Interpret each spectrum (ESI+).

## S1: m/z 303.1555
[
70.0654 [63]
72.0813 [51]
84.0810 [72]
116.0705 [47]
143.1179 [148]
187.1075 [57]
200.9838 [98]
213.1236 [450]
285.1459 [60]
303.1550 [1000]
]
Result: The ion is C13H23N2O6+. Confidence 0.94. Elutes at 18 s.
Peaks: m/z 303.1550 C13H23N2O6+ precursor; m/z 213.1236 C10H17N2O3+ (loss of C3H6O3); m/z 187.1075 C8H15N2O3+; m/z 143.1179 C7H15N2O+; m/z 116.0705 C5H10NO2+; m/z 84.0810 C5H10N+; m/z 72.0813 C4H10N+; m/z 70.0654 C4H8N+

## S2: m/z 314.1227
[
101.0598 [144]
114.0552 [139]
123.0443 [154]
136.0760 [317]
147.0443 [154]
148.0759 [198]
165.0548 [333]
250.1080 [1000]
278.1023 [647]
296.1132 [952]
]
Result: Ion C14H20NO7+, likely [M+H]+ of C14H19NO7; structure open. Confidence 0.97. Elutes at 23 s.
Peaks: m/z 296.1132 C14H18NO6+ (loss of H2O); m/z 278.1023 C14H16NO5+ (loss of 2 H2O); m/z 250.1080 C13H16NO4+ (loss of CH2O2 + H2O); m/z 165.0548 C9H9O3+; m/z 148.0759 C9H10NO+; m/z 147.0443 C9H7O2+; m/z 136.0760 C8H10NO+; m/z 123.0443 C7H7O2+; m/z 114.0552 C5H8NO2+; m/z 101.0598 C5H9O2+
Possible structures for C14H19NO7 [M+H]+ (probability): O=C(O)C(Cc1ccc(O)cc1)NCC1(O)OCC(O)C1O (in silico): 0.13; O=C(O)C(Cc1ccc(O)cc1)NCC(=O)C(O)C(O)CO (in silico): 0.06; none of these: 0.81

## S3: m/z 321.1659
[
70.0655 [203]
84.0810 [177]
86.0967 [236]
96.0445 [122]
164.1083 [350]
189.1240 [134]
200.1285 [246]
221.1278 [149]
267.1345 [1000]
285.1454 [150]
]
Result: Ion C13H25N2O7+, likely [M+H]+ of C13H24N2O7; structure open. Confidence 0.96. Elutes at 27 s.
Peaks: m/z 285.1454 C13H21N2O5+ (loss of 2 H2O); m/z 267.1345 C13H19N2O4+ (loss of 3 H2O); m/z 221.1278 C12H17N2O2+; m/z 200.1285 C10H18NO3+; m/z 189.1240 C8H17N2O3+; m/z 96.0445 C5H6NO+; m/z 86.0967 C5H12N+; m/z 84.0810 C5H10N+; m/z 70.0655 C4H8N+

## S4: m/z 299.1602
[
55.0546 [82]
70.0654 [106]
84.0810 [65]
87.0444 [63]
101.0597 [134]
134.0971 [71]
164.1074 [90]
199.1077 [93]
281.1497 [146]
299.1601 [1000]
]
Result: The ion is C14H23N2O5+. Confidence 0.96. Elutes at 28 s.
Peaks: m/z 299.1601 C14H23N2O5+ precursor; m/z 281.1497 C14H21N2O4+ (loss of H2O); m/z 199.1077 C9H15N2O3+; m/z 164.1074 C10H14NO+; m/z 134.0971 C9H12N+; m/z 101.0597 C5H9O2+; m/z 87.0444 C4H7O2+; m/z 84.0810 C5H10N+; m/z 70.0654 C4H8N+; m/z 55.0546 C4H7+

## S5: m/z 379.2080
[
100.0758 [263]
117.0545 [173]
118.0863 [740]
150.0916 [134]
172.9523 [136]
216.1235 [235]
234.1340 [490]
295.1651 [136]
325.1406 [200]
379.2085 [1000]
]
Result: Ion C16H31N2O8+, likely [M+H]+ of C16H30N2O8; structure open. Confidence 0.93. Elutes at 29 s.
Peaks: m/z 379.2085 C16H31N2O8+ precursor; m/z 295.1651 C15H23N2O4+ (loss of CH8O4); m/z 234.1340 C10H20NO5+; m/z 216.1235 C10H18NO4+; m/z 150.0916 C9H12NO+; m/z 118.0863 C5H12NO2+; m/z 117.0545 C5H9O3+; m/z 100.0758 C5H10NO+
Possible structures for C16H30N2O8 [M+H]+ (probability): CC(C)C(NC(=O)C(NCC(=O)C(O)C(O)C(O)CO)C(C)C)C(=O)O (in silico): 0.14; none of these: 0.86

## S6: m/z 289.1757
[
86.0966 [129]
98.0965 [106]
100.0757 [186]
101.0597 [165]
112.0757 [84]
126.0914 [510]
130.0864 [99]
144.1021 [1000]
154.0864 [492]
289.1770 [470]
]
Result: Ion C13H25N2O5+, likely [M+H]+ of C13H24N2O5; structure open. Confidence 0.93. Elutes at 30 s.
Peaks: m/z 289.1770 C13H25N2O5+ precursor; m/z 154.0864 C8H12NO2+; m/z 144.1021 C7H14NO2+; m/z 130.0864 C6H12NO2+; m/z 126.0914 C7H12NO+; m/z 112.0757 C6H10NO+; m/z 101.0597 C5H9O2+; m/z 100.0757 C5H10NO+; m/z 98.0965 C6H12N+; m/z 86.0966 C5H12N+

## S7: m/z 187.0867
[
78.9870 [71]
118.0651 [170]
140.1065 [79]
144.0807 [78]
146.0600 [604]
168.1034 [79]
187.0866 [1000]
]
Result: The ion is C11H11N2O+. Confidence 1.00. Elutes at 64 s.
Peaks: m/z 187.0866 C11H11N2O+ precursor; m/z 146.0600 C9H8NO+ (loss of C2H3N); m/z 144.0807 C10H10N+ (loss of HNCO); m/z 118.0651 C8H8N+ (loss of C3H3NO)

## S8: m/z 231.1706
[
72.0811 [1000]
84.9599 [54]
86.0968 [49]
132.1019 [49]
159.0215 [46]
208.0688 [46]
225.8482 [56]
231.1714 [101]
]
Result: Ion C11H23N2O3+, likely [M+H]+ of C11H22N2O3; structure open. Likely class: Carboxylic acids and derivatives. Confidence 0.98. Elutes at 67 s.
Peaks: m/z 231.1714 C11H23N2O3+ precursor; m/z 132.1019 C6H14NO2+ (loss of C5H9NO); m/z 86.0968 C5H12N+; m/z 72.0811 C4H10N+
Possible structures for C11H22N2O3 [M+H]+ (probability): Valylleucine, CC(C)CC(NC(=O)C(N)C(C)C)C(=O)O: 0.08; ValylIsoleucine, CCC(C)C(NC(=O)C(N)C(C)C)C(=O)O: 0.05; none of these: 0.87

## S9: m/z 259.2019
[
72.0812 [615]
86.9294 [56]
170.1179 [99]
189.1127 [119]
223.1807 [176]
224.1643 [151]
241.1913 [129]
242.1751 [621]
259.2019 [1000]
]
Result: Ion C13H27N2O3+, likely [M+H]+ of C13H26N2O3; structure open. Confidence 0.99. Elutes at 131 s.
Peaks: m/z 259.2019 C13H27N2O3+ precursor; m/z 242.1751 C13H24NO3+ (loss of NH3); m/z 241.1913 C13H25N2O2+ (loss of H2O); m/z 224.1643 C13H22NO2+ (loss of H2O + NH3); m/z 223.1807 C13H23N2O+ (loss of 2 H2O); m/z 170.1179 C9H16NO2+ (loss of C4H11NO); m/z 72.0812 C4H10N+
Possible structures for C13H26N2O3 [M+H]+ (probability): NCCCCNC(=O)CCCCCCCC(=O)O (in silico): 0.19; none of these: 0.81

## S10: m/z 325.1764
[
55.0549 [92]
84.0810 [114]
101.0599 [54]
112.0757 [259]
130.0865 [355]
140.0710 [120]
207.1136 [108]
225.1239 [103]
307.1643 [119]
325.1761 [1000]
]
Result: Best ion formula, uncertain: C16H25N2O5+. Confidence 0.63. Elutes at 143 s.
Peaks: m/z 325.1761 C16H25N2O5+ precursor; m/z 225.1239 C11H17N2O3+; m/z 207.1136 C11H15N2O2+; m/z 140.0710 C7H10NO2+; m/z 130.0865 C6H12NO2+; m/z 112.0757 C6H10NO+; m/z 101.0599 C5H9O2+; m/z 84.0810 C5H10N+; m/z 55.0549 C4H7+

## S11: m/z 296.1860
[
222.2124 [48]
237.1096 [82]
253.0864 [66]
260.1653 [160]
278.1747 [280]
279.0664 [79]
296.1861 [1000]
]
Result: The ion is C16H26NO4+. Confidence 0.97. Elutes at 147 s.
Peaks: m/z 296.1861 C16H26NO4+ precursor; m/z 278.1747 C16H24NO3+ (loss of H2O); m/z 260.1653 C16H22NO2+ (loss of 2 H2O)
Possible structures for C16H25NO4 [M+H]+ (probability): Serratanidine, CC1(O)CC(O)C23CCCN4CCCC42C(=O)CC3C1O: 0.22; CC1CC(=O)C23CCCN4CCCC2(O)C4(O)CC3C1O: 0.11; CC1CC23N4CCCC2(O)C(=O)CC(C1O)C3(O)CCC4: 0.04; none of these: 0.63

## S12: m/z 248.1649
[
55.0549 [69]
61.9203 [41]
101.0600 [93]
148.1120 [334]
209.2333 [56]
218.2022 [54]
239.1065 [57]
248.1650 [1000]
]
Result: The ion is C15H22NO2+. Confidence 0.99. Elutes at 147 s.
Peaks: m/z 248.1650 C15H22NO2+ precursor; m/z 148.1120 C10H14N+; m/z 101.0600 C5H9O2+; m/z 55.0549 C4H7+

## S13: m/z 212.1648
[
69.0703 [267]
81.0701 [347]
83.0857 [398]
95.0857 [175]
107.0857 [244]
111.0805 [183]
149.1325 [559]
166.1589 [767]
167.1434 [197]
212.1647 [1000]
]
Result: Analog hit: Dodecanedioic acid | O=C(O)CCCCCCCCCCC(=O)O | [M+H-H2O]+ | delta -0.9840 | +HN -O. That gives C12H22NO2+. The scaffold is a hypothesis. Elutes at 237 s.
Peaks: m/z 212.1647 C12H22NO2+ precursor; m/z 167.1434 C11H19O+ (loss of CH3NO); m/z 166.1589 C11H20N+ (loss of CH2O2); m/z 149.1325 C11H17+ (loss of CH5NO2); m/z 111.0805 C7H11O+; m/z 107.0857 C8H11+; m/z 95.0857 C7H11+; m/z 83.0857 C6H11+; m/z 81.0701 C6H9+; m/z 69.0703 C5H9+

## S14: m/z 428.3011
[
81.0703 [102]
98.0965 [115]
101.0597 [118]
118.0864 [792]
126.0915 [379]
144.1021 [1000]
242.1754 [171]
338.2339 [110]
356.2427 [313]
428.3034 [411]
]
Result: Best ion formula, uncertain: C23H42NO6+. Confidence 0.70. Elutes at 240 s.
Peaks: m/z 428.3034 C23H42NO6+ precursor; m/z 356.2427 C19H34NO5+ (loss of C4H8O); m/z 338.2339 C19H32NO4+ (loss of C4H10O2); m/z 242.1754 C13H24NO3+; m/z 144.1021 C7H14NO2+; m/z 126.0915 C7H12NO+; m/z 118.0864 C5H12NO2+; m/z 101.0597 C5H9O2+; m/z 98.0965 C6H12N+; m/z 81.0703 C6H9+

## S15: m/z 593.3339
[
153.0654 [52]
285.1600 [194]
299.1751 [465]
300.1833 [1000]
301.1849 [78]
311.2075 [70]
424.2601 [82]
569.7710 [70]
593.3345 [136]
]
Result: Ion C33H45N4O6+, likely [M+H]+ of C33H44N4O6; structure open. Likely class: Tetrapyrroles and derivatives. Confidence 0.93. Elutes at 244 s.
Peaks: m/z 593.3345 C33H45N4O6+ precursor; m/z 424.2601 C25H34N3O3+; m/z 311.2075 C15H27N4O3+; m/z 300.1833 C18H24N2O2+•; m/z 299.1751 C18H23N2O2+; m/z 285.1600 C17H21N2O2+; m/z 153.0654 C7H9N2O2+
Possible structures for C33H44N4O6 [M+H]+ (probability): Urobilinogen, CCC1=C(C)C(Cc2[nH]c(Cc3[nH]c(CC4NC(=O)C(C)=C4CC)c(C)c3CCC(=O)O)c(CCC(=O)O)c2C)NC1=O: 0.49; CCC=C(C)C(Cc1[nH]c(C=C2N=C(CC3NC(=O)C(C)=C3CC)C(C)=C2CCC(=O)O)c(CCC(=O)O)c1C)NC=O: 0.04; none of these: 0.47

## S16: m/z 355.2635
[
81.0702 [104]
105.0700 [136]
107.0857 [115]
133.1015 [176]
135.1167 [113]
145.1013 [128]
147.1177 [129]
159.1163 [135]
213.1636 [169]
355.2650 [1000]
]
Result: The ion is C24H35O2+. Likely class: Steroids and steroid derivatives. Confidence 1.00. Elutes at 256 s.
Peaks: m/z 355.2650 C24H35O2+ precursor; m/z 213.1636 C16H21+; m/z 159.1163 C12H15+; m/z 147.1177 C11H15+; m/z 145.1013 C11H13+; m/z 135.1167 C10H15+; m/z 133.1015 C10H13+; m/z 107.0857 C8H11+; m/z 105.0700 C8H9+; m/z 81.0702 C6H9+

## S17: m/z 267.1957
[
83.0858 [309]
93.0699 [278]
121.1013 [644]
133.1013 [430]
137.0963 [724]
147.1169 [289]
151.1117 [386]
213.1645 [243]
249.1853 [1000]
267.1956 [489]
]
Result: The ion is C16H27O3+. Confidence 1.00. Elutes at 267 s.
Peaks: m/z 267.1956 C16H27O3+ precursor; m/z 249.1853 C16H25O2+ (loss of H2O); m/z 213.1645 C16H21+ (loss of 3 H2O); m/z 151.1117 C10H15O+; m/z 147.1169 C11H15+; m/z 137.0963 C9H13O+; m/z 133.1013 C10H13+; m/z 121.1013 C9H13+; m/z 93.0699 C7H9+; m/z 83.0858 C6H11+

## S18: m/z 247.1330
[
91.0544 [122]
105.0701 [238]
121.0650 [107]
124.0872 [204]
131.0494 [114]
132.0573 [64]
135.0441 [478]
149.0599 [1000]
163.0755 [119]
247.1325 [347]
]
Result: The ion is C15H19O3+. Confidence 1.00. Elutes at 282 s.
Peaks: m/z 247.1325 C15H19O3+ precursor; m/z 163.0755 C10H11O2+ (loss of C5H8O); m/z 149.0599 C9H9O2+ (loss of C6H10O); m/z 135.0441 C8H7O2+; m/z 131.0494 C9H7O+; m/z 121.0650 C8H9O+; m/z 105.0701 C8H9+; m/z 91.0544 C7H7+

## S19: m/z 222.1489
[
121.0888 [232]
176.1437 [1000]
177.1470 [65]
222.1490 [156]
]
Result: The ion is C13H20NO2+. Likely class: Carboxylic acids and derivatives. Confidence 1.00. Elutes at 303 s.
Peaks: m/z 222.1490 C13H20NO2+ precursor; m/z 176.1437 C12H18N+ (loss of CH2O2); m/z 121.0888 C8H11N+•

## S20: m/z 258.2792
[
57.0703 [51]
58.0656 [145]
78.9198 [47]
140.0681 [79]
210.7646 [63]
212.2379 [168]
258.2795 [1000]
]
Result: The ion is C16H36NO+. Confidence 0.98. Elutes at 320 s.
Peaks: m/z 258.2795 C16H36NO+ precursor; m/z 212.2379 C14H30N+ (loss of C2H6O); m/z 58.0656 C3H8N+; m/z 57.0703 C4H9+
Possible structures for C16H35NO [M+H]+ (probability): N-(2-ethoxyethyl)dodecan-1-amine, CCCCCCCCCCCCNCCOCC: 0.11; 14-ethoxytetradecan-1-amine, CCOCCCCCCCCCCCCCCN: 0.05; 3-(2,4,6-trimethyldecylamino)propan-1-ol, CCCCC(C)CC(C)CC(C)CNCCCO: 0.03; none of these: 0.81

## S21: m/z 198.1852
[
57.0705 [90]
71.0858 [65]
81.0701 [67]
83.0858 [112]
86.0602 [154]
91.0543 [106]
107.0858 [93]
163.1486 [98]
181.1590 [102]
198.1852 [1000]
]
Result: Ion C12H24NO+, likely [M+H]+ of C12H23NO; structure open. Confidence 0.81. Elutes at 329 s.
Peaks: m/z 198.1852 C12H24NO+ precursor; m/z 181.1590 C12H21O+ (loss of NH3); m/z 163.1486 C12H19+ (loss of H2O + NH3); m/z 107.0858 C8H11+ (loss of C4H13NO); m/z 91.0543 C7H7+; m/z 86.0602 C4H8NO+; m/z 83.0858 C6H11+; m/z 81.0701 C6H9+; m/z 71.0858 C5H11+; m/z 57.0705 C4H9+

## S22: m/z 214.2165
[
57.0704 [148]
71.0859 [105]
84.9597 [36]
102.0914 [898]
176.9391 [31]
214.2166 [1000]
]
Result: Ion C13H28NO+, likely [M+H]+ of C13H27NO; structure open. Confidence 1.00. Elutes at 350 s.
Peaks: m/z 214.2166 C13H28NO+ precursor; m/z 102.0914 C5H12NO+; m/z 71.0859 C5H11+; m/z 57.0704 C4H9+
Possible structures for C13H27NO [M+H]+ (probability): N-octylpentanamide, CCCCCCCCNC(=O)CCCC: 0.10; none of these: 0.90

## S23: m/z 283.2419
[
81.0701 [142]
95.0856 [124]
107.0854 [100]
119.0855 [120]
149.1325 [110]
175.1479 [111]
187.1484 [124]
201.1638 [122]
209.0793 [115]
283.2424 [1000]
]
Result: The ion is C21H31+. Confidence 0.95. Elutes at 366 s.
Peaks: m/z 283.2424 C21H31+ precursor; m/z 201.1638 C15H21+ (loss of C6H10); m/z 187.1484 C14H19+ (loss of C7H12); m/z 175.1479 C13H19+; m/z 149.1325 C11H17+; m/z 119.0855 C9H11+; m/z 107.0854 C8H11+; m/z 95.0856 C7H11+; m/z 81.0701 C6H9+
Possible structures for C21H34O2 [M+H-2H2O]+ (probability): C=CC1CCC2C3C(O)CC4CC(O)CCC4(C)C3CCC12C: 0.15; C=CC1CCC2C3CCC4CC(O)CCC4(C)C3CC(O)C12C: 0.09; none of these: 0.76

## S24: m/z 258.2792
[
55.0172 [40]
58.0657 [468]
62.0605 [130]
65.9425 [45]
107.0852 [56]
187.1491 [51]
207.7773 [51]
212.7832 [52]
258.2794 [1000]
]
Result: The ion is C16H36NO+. Confidence 0.96. Elutes at 366 s.
Peaks: m/z 258.2794 C16H36NO+ precursor; m/z 62.0605 C2H8NO+; m/z 58.0657 C3H8N+

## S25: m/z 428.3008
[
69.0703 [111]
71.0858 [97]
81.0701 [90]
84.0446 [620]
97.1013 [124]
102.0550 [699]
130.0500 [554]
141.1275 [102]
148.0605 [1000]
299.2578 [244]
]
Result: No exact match. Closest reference: 3-hydroxytridecanoyl glutamic acid, CCCCCCCCCCC(O)CC(=O)NC(CCC(=O)O)C(=O)O ([M+H]+ 360.2381), shifted by +68.0626 (+C5H8). So [M+H]+ of C23H41NO6. Treat the relationship as a lead only. Elutes at 369 s.
Peaks: m/z 148.0605 C5H10NO4+; m/z 130.0500 C5H8NO3+; m/z 102.0550 C4H8NO2+; m/z 97.1013 C7H13+; m/z 84.0446 C4H6NO+; m/z 81.0701 C6H9+; m/z 69.0703 C5H9+

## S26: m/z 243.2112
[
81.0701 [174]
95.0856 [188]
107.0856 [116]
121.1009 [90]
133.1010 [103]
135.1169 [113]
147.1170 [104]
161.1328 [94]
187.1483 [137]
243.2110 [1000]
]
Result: The ion is C18H27+. Confidence 1.00. Elutes at 405 s.
Peaks: m/z 243.2110 C18H27+ precursor; m/z 187.1483 C14H19+ (loss of C4H8); m/z 161.1328 C12H17+ (loss of C6H10); m/z 147.1170 C11H15+ (loss of C7H12); m/z 135.1169 C10H15+; m/z 133.1010 C10H13+; m/z 121.1009 C9H13+; m/z 107.0856 C8H11+; m/z 95.0856 C7H11+; m/z 81.0701 C6H9+

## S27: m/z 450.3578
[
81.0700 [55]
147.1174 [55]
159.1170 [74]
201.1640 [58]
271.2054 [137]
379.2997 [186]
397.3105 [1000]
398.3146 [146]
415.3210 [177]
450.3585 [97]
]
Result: Ion C27H48NO4+, likely [M+NH4]+ of C27H44O4; structure open. Likely class: Steroids and steroid derivatives. Confidence 0.95. Elutes at 408 s.
Peaks: m/z 450.3585 C27H48NO4+ precursor; m/z 415.3210 C27H43O3+ (loss of H2O + NH3); m/z 397.3105 C27H41O2+ (loss of 2 H2O + NH3); m/z 379.2997 C27H39O+ (loss of H9NO3); m/z 201.1640 C15H21+; m/z 159.1170 C12H15+; m/z 147.1174 C11H15+; m/z 81.0700 C6H9+
Possible structures for C27H44O4 [M+NH4]+ (probability): 3beta,7alpha-Dihydroxy-5-cholestenoate, CC(CCCC(C)C1CCC2C3C(O)C=C4CC(O)CCC4(C)C3CCC12C)C(=O)O: 0.24; CC12CCC3C(C(CCCCCCCC(=O)O)CC4CC(=O)CCC43C)C1CCC2O: 0.05; none of these: 0.71

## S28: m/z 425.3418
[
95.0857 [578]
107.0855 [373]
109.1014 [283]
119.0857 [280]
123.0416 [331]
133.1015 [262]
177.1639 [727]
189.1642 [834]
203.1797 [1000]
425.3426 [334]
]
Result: The ion is C29H45O2+. Confidence 1.00. Elutes at 428 s.
Peaks: m/z 425.3426 C29H45O2+ precursor; m/z 203.1797 C15H23+; m/z 189.1642 C14H21+; m/z 177.1639 C13H21+; m/z 133.1015 C10H13+; m/z 119.0857 C9H11+; m/z 109.1014 C8H13+; m/z 107.0855 C8H11+; m/z 95.0857 C7H11+

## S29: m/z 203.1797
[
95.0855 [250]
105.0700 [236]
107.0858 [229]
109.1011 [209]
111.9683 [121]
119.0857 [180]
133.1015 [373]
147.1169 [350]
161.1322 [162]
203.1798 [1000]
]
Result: The ion is C15H23+. Confidence 1.00. Possibly an in-source product of S28. Elutes at 430 s.
Peaks: m/z 203.1798 C15H23+ precursor; m/z 161.1322 C12H17+ (loss of C3H6); m/z 147.1169 C11H15+ (loss of C4H8); m/z 133.1015 C10H13+ (loss of C5H10); m/z 119.0857 C9H11+ (loss of C6H12); m/z 109.1011 C8H13+ (loss of C7H10); m/z 107.0858 C8H11+ (loss of C7H12); m/z 105.0700 C8H9+ (loss of C7H14); m/z 95.0855 C7H11+

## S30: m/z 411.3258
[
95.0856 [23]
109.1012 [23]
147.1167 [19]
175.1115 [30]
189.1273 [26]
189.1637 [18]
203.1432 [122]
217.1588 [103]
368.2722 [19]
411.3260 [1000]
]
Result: The ion is C28H43O2+. Confidence 0.99. Elutes at 433 s.
Peaks: m/z 411.3260 C28H43O2+ precursor; m/z 368.2722 C25H36O2+•; m/z 217.1588 C15H21O+; m/z 203.1432 C14H19O+; m/z 189.1637 C14H21+; m/z 189.1273 C13H17O+; m/z 175.1115 C12H15O+; m/z 147.1167 C11H15+; m/z 109.1012 C8H13+; m/z 95.0856 C7H11+

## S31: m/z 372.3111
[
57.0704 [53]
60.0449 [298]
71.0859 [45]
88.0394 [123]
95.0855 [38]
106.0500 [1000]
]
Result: Ser-C18:0, C21H41NO4, [M+H]+, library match (level 2). SMILES CCCCCCCCCCCCCCCCCC(=O)NC(CO)C(=O)O Chain, branch and double-bond positions are not determined. Elutes at 456 s.
Peaks: m/z 106.0500 C3H8NO3+; m/z 95.0855 C7H11+; m/z 88.0394 C3H6NO2+; m/z 71.0859 C5H11+; m/z 60.0449 C2H6NO+; m/z 57.0704 C4H9+

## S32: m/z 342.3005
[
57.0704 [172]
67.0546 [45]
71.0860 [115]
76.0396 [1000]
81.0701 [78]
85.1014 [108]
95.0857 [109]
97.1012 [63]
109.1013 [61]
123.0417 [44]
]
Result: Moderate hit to N-Stearoylglycine, CCCCCCCCCCCCCCCCCC(=O)NCC(=O)O; C20H39NO3 as [M+H]+. The formula is firmer than the structure. Chain isomers are possible. Elutes at 475 s.
Peaks: m/z 109.1013 C8H13+; m/z 97.1012 C7H13+; m/z 95.0857 C7H11+; m/z 85.1014 C6H13+; m/z 81.0701 C6H9+; m/z 76.0396 C2H6NO2+; m/z 71.0860 C5H11+; m/z 67.0546 C5H7+; m/z 57.0704 C4H9+

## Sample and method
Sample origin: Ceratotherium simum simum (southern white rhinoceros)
Instrument: Q Exactive
Preparation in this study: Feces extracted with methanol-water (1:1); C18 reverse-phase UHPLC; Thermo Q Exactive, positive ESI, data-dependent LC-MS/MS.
Health: healthy
Material: feces
Sex: female
Extract: methanol-water (1:1)
Method: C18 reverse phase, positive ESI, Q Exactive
Latitude and longitude as deposited: 32.88 N, 117.23 W
Setting: zoo
Project: SD Zoo - Rhino fecal samples 2019
MassIVE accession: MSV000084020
